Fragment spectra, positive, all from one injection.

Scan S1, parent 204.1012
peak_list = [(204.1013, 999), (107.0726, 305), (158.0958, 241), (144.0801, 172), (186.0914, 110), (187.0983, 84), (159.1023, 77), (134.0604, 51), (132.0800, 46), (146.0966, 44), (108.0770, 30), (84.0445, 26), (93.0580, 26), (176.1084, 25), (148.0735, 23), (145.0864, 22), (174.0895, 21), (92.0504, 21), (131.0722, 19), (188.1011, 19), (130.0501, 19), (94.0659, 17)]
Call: The ion is C12H14NO2+. Retention 26 s.
Candidates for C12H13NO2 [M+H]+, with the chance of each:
Cc1ccc(Cc2ccc(CO)o2)cn1 (in silico), p=0.11
other, p=0.89

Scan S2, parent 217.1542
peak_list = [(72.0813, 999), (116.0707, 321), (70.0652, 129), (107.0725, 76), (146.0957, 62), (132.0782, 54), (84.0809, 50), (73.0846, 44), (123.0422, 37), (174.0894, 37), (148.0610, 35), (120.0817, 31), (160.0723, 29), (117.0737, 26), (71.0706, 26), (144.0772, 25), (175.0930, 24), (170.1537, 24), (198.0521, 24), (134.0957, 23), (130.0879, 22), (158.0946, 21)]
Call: Likely formula C10H20N2O3 ([M+H]+, ion C10H21N2O3+). Class: Carboxylic acids and derivatives. Retention 25 s.
Candidates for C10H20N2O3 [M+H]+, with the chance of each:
Valylvaline, CC(C)C(N)C(=O)NC(C(=O)O)C(C)C, p=0.16
other, p=0.84

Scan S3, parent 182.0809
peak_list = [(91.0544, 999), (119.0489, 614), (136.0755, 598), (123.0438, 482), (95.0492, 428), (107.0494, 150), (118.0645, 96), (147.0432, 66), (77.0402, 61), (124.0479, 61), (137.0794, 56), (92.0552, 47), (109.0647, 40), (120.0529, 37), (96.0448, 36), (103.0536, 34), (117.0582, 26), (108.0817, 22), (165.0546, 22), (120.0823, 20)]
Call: [M+H]+, C9H11NO3, OC(=O)C(N)Cc1ccc(O)cc1, Tyrosine [level 2]. (Organic acids and derivatives / Carboxylic acids and derivatives). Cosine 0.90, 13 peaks. Retention 18 s.

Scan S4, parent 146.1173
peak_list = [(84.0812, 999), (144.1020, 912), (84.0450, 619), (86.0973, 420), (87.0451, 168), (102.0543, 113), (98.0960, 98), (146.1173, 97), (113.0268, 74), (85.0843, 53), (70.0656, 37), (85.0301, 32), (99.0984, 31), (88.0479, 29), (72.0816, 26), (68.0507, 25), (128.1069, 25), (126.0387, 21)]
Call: The ion is C7H16NO2+. Retention 16 s.

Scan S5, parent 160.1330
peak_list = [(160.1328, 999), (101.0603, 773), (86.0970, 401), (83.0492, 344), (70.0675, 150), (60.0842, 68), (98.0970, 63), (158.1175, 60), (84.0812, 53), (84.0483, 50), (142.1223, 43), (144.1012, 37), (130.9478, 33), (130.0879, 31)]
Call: The ion is C8H18NO2+. Retention 16 s.

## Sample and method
Organism: Homo sapiens
Mass spectrometer: maXis
Preparation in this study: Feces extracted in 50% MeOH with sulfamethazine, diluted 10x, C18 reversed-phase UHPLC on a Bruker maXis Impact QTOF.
Sample metadata: material: feces; extract: 50% methanol; treatment: with buffer; method: C18 RP-UHPLC, Bruker maXis Impact; clinical group: HIV infection with opioid and methamphetamine addiction
Dataset: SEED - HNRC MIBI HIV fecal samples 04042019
